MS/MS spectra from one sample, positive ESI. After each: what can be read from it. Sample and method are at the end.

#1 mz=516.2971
126.022 / 1.000 "C2H8NO3S+"
136.074 / 0.291
146.062 / 0.248
155.080 / 0.294
159.091 / 0.244
159.117 / 0.291 "C12H15+"
161.132 / 0.480 "C12H17+"
173.132 / 0.330 "C13H17+"
177.125 / 0.217
185.132 / 0.196 "C14H17+"
185.164 / 0.323
187.147 / 0.172 "C14H19+"
188.071 / 0.867
189.073 / 0.161
195.113 / 0.204
199.147 / 0.226 "C15H19+"
205.096 / 0.339
208.064 / 0.367 "C7H14NO4S+"
209.134 / 0.177 "C13H21S+"
213.161 / 0.259
252.135 / 0.331
254.147 / 0.211
269.082 / 0.210
300.123 / 0.168
314.138 / 0.242
319.241 / 0.282 "C24H31+"
323.208 / 0.321
337.251 / 0.989 "C24H33O+"
338.257 / 0.187
351.200 / 0.514
352.201 / 0.226
355.262 / 0.487 "C24H35O2+"
450.269 / 0.187 "C25H40NO4S+"
462.266 / 0.964 "C26H40NO4S+"
463.273 / 0.329 "C23H43O7S+"
480.277 / 0.456 "C26H42NO5S+"
Identity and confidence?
Level 3: C26H45NO7S | [M+H]+ | taurohyocholic acid or isomer | CC(CCC(=O)NCCS(=O)(=O)O)C1CCC2C3C(O)C(O)C4CC(O)CCC4(C)C3CCC12C. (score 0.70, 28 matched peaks). Observed at 307 s.

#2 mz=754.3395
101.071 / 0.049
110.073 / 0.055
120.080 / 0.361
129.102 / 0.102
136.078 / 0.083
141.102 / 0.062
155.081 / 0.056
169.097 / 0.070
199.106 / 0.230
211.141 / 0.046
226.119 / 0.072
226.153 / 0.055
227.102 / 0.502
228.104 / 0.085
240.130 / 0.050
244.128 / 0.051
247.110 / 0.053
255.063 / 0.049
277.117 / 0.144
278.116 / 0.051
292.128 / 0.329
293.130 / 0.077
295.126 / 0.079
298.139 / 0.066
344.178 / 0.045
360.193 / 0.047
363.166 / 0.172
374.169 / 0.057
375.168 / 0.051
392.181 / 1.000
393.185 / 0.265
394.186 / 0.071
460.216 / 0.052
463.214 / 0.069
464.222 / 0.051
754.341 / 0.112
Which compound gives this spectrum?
No annotation. Observed at 267 s.

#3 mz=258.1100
98.985 / 0.293 "H4O4P+"
104.107 / 0.437 "C5H14NO+"
125.000 / 1.000 "C2H6O4P+"
126.004 / 0.055
130.050 / 0.117 "C5H8NO3+"
132.100 / 0.109
147.077 / 0.079
166.063 / 0.239 "C5H13NO3P+"
184.072 / 0.581 "C5H15NO4P+"
185.077 / 0.052
258.109 / 0.094 "C8H21NO6P+ precursor"
What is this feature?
Ion formula C8H21NO6P+; adduct and structure open. Class: Glycerophospholipids. (p = 1.00). Observed at 24 s.

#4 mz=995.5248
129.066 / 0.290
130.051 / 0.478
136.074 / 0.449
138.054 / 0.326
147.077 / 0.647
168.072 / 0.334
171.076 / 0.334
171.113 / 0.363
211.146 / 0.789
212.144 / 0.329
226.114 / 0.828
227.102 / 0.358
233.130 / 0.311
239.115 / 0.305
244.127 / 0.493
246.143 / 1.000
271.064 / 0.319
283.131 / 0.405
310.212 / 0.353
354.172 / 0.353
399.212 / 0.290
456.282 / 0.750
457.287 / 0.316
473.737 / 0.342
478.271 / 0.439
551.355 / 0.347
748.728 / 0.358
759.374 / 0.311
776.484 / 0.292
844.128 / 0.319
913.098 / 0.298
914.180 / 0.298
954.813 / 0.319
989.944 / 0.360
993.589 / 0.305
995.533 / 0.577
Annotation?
Not annotated. Observed at 272 s.

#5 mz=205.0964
115.054 / 0.281 "C9H7+"
117.058 / 0.155
118.066 / 0.941 "C8H8N+"
119.068 / 0.088
130.065 / 0.201 "C9H8N+ indolylmethyl (quinolinium)"
132.081 / 0.327 "C9H10N+"
142.065 / 0.257 "C10H8N+"
143.073 / 0.508 "C10H9N+•"
144.080 / 0.470 "C10H10N+"
145.083 / 0.055
146.060 / 1.000 "C9H8NO+"
147.061 / 0.118
159.091 / 0.138 "C10H11N2+ tryptophan immonium"
170.060 / 0.255 "C11H8NO+"
188.070 / 0.175 "C11H10NO2+"
Identity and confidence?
Tryptophan, C11H12N2O2, [M+H]+, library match (level 2). SMILES NC(Cc1c[nH]c2ccccc12)C(=O)O. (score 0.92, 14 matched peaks). Observed at 52 s.

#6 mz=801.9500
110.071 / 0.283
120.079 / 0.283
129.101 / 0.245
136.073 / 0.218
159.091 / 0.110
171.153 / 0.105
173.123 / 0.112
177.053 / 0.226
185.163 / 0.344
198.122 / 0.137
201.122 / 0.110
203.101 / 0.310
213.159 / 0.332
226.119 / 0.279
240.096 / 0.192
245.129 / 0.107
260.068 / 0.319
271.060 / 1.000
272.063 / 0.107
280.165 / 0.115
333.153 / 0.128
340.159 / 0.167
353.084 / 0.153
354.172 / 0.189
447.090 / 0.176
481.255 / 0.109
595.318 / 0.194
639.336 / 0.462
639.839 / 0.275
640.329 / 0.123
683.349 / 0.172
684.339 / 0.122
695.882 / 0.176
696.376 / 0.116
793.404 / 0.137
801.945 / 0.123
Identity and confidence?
Unassigned. Observed at 288 s.

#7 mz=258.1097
98.984 / 0.215 "H4O4P+"
104.107 / 0.585 "C5H14NO+"
125.000 / 1.000 "C2H6O4P+"
126.003 / 0.044
136.927 / 0.065
166.063 / 0.251 "C5H13NO3P+"
184.073 / 0.782 "C5H15NO4P+"
258.109 / 0.149 "C8H21NO6P+ precursor"
What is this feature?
[M+H]+ of C8H20NO6P. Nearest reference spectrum Glycero-3-phosphocholine, C[N+](C)(C)CCOP(=O)([O-])OCC(O)CO; the fit is partial, so an isomer is as likely. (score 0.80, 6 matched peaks). Observed at 54 s.

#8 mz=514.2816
126.022 / 1.000 "C2H8NO3S+"
133.101 / 0.145 "C10H13+"
145.099 / 0.128
147.117 / 0.141 "C11H15+"
149.132 / 0.107 "C11H17+"
159.115 / 0.278
161.130 / 0.273
171.114 / 0.096
173.131 / 0.205 "C13H17+"
175.110 / 0.190 "C12H15O+"
175.146 / 0.103
177.129 / 0.096
183.117 / 0.113
189.129 / 0.094 "C10H21OS+"
191.144 / 0.101
199.144 / 0.227
208.062 / 0.231
211.150 / 0.122
213.164 / 0.121 "C16H21+"
225.162 / 0.094
269.078 / 0.240
307.243 / 0.135
317.227 / 0.120
319.238 / 0.099
335.235 / 0.500 "C24H31O+"
336.237 / 0.178
337.254 / 0.397
353.247 / 0.369 "C24H33O2+"
355.265 / 0.222 "C21H39O2S+"
371.257 / 0.144 "C24H35O3+"
460.250 / 0.248
462.264 / 0.372
463.266 / 0.166
478.255 / 0.147
480.274 / 0.188
496.274 / 0.173 "C26H42NO6S+"
What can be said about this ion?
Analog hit: taurohyocholic acid | CC(CCC(=O)NCCS(=O)(=O)O)C1CCC2C3C(O)C(O)C4CC(O)CCC4(C)C3CCC12C | [M+H-H2O]+ | delta +15.9949 | +O. (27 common, 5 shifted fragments) That gives C26H44NO7S+. The formula is firmer than the structure. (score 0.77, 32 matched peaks). Observed at 318 s.

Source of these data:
Species: Mus musculus
Acquired on: maXis
Study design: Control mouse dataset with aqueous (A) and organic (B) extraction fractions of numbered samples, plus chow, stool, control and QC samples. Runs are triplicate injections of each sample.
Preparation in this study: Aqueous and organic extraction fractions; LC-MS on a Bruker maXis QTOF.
Extract: aqueous
Study: Mouse dataset
Keywords: Mouse
MassIVE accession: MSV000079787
